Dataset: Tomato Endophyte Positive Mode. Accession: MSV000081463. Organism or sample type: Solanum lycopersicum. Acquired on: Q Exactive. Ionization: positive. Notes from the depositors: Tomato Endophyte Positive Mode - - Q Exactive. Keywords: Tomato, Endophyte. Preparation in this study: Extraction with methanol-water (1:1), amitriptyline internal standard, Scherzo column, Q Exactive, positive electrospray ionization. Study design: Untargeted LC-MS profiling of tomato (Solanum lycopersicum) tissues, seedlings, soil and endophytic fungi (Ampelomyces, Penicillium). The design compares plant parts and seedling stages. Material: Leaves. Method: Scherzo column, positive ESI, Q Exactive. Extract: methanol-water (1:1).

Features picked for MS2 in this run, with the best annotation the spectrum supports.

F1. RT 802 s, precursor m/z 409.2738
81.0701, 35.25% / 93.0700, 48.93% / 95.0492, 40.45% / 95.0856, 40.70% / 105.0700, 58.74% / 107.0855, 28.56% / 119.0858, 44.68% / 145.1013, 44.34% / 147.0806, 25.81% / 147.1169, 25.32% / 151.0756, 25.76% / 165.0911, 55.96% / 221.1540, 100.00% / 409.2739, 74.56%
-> Ion C27H37O3+, likely [M+H]+ of C27H36O3; structure open.
Chance of each structure for C27H36O3 [M+H]+: 23% Apo-10'-violaxanthal, CC(C=CC=O)=CC=CC=C(C)C=CC=C(C)C=CC12OC1(C)CC(O)CC2(C)C; 5% CC(C=CC=O)=CC=CC=C(C)C=CC=C(C)C1C=C2C(C)(C)CC(O)CC2(C)O1 (in silico); 3% CC(=O)CCCC(C)(C)C(=O)C=CC(C)=CC=CC(C)=CC=CC=C(C)C=CC=O; 69% none of these

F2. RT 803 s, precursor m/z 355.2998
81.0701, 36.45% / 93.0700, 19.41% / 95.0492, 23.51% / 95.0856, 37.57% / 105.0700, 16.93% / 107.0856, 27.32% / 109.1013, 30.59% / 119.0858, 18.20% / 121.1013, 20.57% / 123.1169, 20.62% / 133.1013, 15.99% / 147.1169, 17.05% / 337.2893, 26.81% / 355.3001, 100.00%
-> The ion is C25H39O+.

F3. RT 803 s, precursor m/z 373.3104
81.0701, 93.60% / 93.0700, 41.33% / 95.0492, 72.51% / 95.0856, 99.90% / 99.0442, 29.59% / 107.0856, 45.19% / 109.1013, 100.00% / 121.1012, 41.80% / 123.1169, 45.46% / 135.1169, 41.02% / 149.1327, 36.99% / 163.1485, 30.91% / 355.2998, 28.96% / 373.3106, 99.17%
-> The ion is C25H41O2+. Likely class: Prenol lipids.

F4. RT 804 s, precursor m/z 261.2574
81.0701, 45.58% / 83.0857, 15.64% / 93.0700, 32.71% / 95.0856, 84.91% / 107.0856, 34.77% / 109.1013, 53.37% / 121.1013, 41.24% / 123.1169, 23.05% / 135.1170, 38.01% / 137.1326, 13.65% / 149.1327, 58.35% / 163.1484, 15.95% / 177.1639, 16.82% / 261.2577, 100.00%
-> The ion is C19H33+.

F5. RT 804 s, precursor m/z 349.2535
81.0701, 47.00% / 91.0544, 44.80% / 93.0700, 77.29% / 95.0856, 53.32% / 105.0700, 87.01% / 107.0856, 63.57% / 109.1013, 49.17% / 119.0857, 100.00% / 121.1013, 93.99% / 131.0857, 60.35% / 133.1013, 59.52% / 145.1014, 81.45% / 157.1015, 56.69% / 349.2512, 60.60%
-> The ion is C25H33O+.
Chance of each structure: 9% CC(C=O)=CC=CC=C(C)C=CC=C(C)C=CC1C(C)=CC(O)CC1(C)C as [M+H-H2O]+; 4% CC(C=O)=CC=CC=C(C)C=CC=C(C)C=CC1C(C)=CC=CC1(C)C as [M+H]+ (in silico); 3% CC(C)=CC=CC(C)=CC=CC(C)=CC=CC=C(C)C=CC=C(C)C=O as [M+H]+ (in silico); 84% none of these

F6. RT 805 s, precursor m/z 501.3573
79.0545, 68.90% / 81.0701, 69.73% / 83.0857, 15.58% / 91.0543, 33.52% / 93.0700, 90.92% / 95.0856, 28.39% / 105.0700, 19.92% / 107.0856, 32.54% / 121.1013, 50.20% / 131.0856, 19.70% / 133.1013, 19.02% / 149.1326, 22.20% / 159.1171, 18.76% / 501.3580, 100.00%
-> The ion is C31H49O5+.

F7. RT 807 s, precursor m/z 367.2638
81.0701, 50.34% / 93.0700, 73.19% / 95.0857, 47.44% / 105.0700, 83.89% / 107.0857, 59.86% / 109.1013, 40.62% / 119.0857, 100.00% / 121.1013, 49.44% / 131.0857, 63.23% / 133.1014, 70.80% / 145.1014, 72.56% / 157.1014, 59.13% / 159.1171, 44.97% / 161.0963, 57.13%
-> The ion is C25H35O2+. Likely class: Prenol lipids.
Chance of each structure: 19% CC(C=O)=CC=CC=C(C)C=CC=C(C)C=CC1C(C)=CC(O)CC1(C)C as [M+H]+; 8% CC(C=O)=CC=CC=C(C)C=CC=C(C)C=CC1(O)C(C)(C)CCCC1(C)O as [M+H-H2O]+; 73% none of these

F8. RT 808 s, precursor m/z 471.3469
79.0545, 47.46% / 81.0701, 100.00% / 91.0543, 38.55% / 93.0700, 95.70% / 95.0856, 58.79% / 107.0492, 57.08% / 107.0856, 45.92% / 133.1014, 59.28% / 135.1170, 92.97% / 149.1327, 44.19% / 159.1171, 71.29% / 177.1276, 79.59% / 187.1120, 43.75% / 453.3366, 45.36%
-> The ion is C30H47O4+.

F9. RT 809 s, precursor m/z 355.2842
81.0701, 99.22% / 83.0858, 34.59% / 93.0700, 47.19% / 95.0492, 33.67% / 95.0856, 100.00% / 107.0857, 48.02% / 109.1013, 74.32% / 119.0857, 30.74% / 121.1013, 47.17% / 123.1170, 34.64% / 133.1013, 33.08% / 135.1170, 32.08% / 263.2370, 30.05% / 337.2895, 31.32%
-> The ion is C21H39O4+.

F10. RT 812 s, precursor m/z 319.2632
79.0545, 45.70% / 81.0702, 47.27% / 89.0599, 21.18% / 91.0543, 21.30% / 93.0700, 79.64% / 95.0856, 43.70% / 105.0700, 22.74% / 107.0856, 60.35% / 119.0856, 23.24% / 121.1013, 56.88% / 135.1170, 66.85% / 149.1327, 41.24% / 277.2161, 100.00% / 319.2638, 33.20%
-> The ion is C21H35O2+.

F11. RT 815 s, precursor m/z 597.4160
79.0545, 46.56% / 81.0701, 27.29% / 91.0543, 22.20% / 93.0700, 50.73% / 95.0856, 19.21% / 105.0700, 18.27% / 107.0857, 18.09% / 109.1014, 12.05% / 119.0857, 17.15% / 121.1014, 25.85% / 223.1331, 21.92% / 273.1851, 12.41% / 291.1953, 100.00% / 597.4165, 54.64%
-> Best ion formula, uncertain: C37H57O6+.

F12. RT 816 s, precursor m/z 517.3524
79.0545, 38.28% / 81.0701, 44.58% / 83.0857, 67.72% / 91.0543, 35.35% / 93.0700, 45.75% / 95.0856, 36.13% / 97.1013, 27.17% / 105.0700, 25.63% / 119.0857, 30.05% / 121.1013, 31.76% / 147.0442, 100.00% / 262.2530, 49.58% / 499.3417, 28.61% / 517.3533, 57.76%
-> The ion is C31H49O6+.

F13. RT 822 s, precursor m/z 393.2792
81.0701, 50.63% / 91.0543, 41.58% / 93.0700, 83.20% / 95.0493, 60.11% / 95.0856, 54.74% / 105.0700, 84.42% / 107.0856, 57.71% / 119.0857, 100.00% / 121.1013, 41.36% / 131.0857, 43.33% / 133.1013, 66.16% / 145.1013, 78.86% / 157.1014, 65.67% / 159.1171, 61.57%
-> Level 3: related to the [M+H-H2O]+ ion of 21,21-O-dihydroophiobolin G, CC(C)=CC=CC(C)C1CCC2(C)CC3C(C)=CC(=O)C3C(CO)=CCC12, with +C2H2O (+42.0106 Da). That gives C27H37O2+. The scaffold is a hypothesis.

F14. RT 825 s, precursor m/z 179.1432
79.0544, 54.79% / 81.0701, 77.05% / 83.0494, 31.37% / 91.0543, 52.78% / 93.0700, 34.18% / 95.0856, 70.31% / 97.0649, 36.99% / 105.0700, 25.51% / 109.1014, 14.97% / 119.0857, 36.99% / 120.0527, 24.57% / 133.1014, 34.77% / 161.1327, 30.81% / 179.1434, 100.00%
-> The ion is C12H19O+.

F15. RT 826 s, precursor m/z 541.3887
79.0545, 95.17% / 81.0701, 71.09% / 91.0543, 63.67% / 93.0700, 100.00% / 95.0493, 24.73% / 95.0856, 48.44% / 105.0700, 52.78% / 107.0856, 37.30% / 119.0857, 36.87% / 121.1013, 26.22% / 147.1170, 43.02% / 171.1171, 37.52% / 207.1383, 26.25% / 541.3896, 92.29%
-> The ion is C34H53O5+.

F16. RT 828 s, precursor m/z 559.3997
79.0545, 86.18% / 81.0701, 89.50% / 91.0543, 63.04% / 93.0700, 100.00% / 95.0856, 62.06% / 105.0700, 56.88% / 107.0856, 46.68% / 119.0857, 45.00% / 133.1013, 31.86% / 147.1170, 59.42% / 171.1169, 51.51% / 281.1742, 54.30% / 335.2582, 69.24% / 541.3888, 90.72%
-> Best ion formula, uncertain: C34H55O6+.

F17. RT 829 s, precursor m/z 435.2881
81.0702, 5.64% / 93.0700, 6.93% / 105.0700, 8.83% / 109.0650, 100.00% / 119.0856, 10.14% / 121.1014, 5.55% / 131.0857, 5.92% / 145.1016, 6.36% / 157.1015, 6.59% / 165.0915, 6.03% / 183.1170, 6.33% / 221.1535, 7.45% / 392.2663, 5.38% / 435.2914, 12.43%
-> The ion is C29H39O3+.

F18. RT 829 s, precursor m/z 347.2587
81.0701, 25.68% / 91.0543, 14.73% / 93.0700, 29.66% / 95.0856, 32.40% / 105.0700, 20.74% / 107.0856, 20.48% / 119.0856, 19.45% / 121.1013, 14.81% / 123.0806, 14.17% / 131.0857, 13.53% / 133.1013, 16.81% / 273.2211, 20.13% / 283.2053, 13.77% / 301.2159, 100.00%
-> The ion is C22H35O3+.

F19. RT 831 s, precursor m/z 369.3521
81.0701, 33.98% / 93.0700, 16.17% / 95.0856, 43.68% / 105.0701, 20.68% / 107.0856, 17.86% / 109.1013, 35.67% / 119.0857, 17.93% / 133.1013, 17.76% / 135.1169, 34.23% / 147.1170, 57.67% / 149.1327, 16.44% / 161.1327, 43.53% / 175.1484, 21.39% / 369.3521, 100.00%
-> The ion is C27H45+. Likely class: Steroids and steroid derivatives.

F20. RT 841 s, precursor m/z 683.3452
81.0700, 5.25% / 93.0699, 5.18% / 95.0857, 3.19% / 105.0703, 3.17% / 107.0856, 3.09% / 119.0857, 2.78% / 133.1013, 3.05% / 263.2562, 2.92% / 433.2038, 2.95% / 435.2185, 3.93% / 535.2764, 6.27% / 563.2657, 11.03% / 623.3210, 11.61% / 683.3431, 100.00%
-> C37H44FN8O4+ fits the precursor and fragments; [M+H]+ of C37H43FN8O4. Structure not assigned.

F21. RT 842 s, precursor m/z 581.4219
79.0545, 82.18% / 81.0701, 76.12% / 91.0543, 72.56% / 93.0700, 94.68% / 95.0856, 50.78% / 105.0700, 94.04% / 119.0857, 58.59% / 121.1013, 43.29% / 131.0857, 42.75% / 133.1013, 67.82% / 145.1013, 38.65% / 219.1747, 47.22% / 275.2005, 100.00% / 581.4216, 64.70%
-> Level 4: C37H57O5+.

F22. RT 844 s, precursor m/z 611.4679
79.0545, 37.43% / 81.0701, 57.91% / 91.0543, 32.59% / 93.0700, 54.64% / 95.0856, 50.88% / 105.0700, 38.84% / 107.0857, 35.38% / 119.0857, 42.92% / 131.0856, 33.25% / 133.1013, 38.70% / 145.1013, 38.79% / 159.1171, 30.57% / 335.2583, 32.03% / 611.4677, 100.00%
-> The ion is C39H63O5+.

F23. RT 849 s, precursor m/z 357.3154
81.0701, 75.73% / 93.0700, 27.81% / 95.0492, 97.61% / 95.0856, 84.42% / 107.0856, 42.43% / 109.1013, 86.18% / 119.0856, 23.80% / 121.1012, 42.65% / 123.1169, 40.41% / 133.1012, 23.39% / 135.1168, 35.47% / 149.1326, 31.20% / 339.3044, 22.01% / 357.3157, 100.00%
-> The ion is C25H41O+.

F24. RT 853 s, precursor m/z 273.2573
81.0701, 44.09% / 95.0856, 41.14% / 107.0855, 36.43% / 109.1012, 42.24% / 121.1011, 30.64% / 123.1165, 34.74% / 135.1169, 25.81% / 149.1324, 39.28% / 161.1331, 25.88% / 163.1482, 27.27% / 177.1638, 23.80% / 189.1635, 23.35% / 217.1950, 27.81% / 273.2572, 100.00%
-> The ion is C20H33+.

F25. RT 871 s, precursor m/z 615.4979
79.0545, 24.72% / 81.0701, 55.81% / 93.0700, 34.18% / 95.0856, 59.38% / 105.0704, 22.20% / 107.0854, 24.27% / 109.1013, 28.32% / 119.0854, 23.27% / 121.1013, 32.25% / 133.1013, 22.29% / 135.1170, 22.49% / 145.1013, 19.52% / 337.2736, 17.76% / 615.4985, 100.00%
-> The ion is C39H67O5+. Likely class: Glycerolipids.

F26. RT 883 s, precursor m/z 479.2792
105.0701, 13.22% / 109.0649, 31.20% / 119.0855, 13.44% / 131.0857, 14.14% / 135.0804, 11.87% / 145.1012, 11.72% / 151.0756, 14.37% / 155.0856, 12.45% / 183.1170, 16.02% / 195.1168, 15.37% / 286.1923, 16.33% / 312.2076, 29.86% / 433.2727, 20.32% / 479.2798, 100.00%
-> The ion is C30H39O5+.

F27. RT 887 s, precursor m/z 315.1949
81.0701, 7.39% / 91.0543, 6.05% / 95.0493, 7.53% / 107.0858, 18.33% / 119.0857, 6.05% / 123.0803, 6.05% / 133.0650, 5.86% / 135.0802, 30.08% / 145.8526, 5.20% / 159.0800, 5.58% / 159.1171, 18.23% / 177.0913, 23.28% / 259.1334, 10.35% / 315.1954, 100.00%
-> The ion is C20H27O3+.

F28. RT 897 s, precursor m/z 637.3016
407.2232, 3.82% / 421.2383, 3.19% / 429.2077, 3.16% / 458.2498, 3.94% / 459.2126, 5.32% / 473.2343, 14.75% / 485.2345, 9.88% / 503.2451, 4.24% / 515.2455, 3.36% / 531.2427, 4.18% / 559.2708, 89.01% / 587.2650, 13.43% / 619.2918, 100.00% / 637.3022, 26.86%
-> Ion C37H41N4O6+, likely [M+H]+ of C37H40N4O6; structure open.

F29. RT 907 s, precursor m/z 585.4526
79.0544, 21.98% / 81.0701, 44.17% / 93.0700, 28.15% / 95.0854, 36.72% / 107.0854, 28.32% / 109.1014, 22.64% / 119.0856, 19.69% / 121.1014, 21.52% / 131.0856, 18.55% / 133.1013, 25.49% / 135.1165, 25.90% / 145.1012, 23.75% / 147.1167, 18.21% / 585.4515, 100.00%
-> The ion is C37H61O5+.

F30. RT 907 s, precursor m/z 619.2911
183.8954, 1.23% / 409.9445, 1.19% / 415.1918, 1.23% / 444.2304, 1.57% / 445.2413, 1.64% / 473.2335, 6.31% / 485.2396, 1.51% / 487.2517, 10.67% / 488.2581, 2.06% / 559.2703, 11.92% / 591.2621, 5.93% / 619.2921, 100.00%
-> The ion is C37H39N4O5+. This ion alone may not settle the call.

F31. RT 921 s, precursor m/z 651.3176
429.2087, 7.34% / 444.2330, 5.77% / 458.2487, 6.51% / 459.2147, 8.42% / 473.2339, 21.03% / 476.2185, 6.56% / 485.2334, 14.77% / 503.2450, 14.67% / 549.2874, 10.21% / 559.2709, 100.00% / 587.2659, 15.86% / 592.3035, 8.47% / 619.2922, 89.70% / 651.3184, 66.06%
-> Ion C38H43N4O6+, likely [M+H]+ of C38H42N4O6; structure open. Likely class: Tetrapyrroles and derivatives.

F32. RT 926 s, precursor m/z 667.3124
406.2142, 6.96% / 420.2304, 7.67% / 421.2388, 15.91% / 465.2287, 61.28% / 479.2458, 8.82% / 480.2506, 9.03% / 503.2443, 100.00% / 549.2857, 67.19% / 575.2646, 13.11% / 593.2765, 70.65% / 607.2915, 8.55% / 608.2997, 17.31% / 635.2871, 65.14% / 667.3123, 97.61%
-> Ion C38H43N4O7+, likely [M+H]+ of C38H42N4O7; structure open.
Chance of each structure for C38H42N4O7 [M+H]+: 27% COC(=O)CCC1=C(C)c2cc3[nH]c(cc4nc(cc5[nH]c(cc1n2)c(C)c5CCC(=O)OC)C(CCC(=O)OC)=C4C)c(C)c3C(C)=O; 13% C=Cc1c2[nH]c(c1C)C=C1N=C(C(=C(O)C(=O)OC)C3=NC(=CC4=NC(=C2)C(C)=C4CC)C(C)=C3C(=O)OC)C(CCC(=O)OCC)C1C; 7% CCC1=C(C)C2=NC1=CC1=C(C)C3=C(O)C(C)(C(=O)OC)C(=C4NC(=CC5=NC(=C2)C(CC(=O)OC)=C5C)C(C)C4CCC(=O)OC)C3=N1; 4% C=Cc1c(C)c2cc3nc(c4c5nc(cc6[nH]c(cc1[nH]2)c(C)c6CC)C(C)=C5C(=O)OC4(O)C(=O)OCC)C(CCC(=O)OCC)C3C; 4% COC(=O)CCC1=C(C)C2=NC1=Cc1[nH]c(c(=C(C)O)c1C)=CC1=NC(=CC3=NC(=C2)C(C)=C3CCC(=O)OC)C(CCC(=O)OC)=C1C; 45% none of these

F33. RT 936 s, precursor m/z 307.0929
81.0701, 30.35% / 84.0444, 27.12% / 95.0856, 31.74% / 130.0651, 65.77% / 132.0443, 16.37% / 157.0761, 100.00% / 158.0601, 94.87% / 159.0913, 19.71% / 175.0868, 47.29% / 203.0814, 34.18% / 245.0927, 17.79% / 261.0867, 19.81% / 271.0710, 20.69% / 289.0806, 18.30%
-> Ion C14H15N2O6+, likely [M+H]+ of C14H14N2O6; structure open.
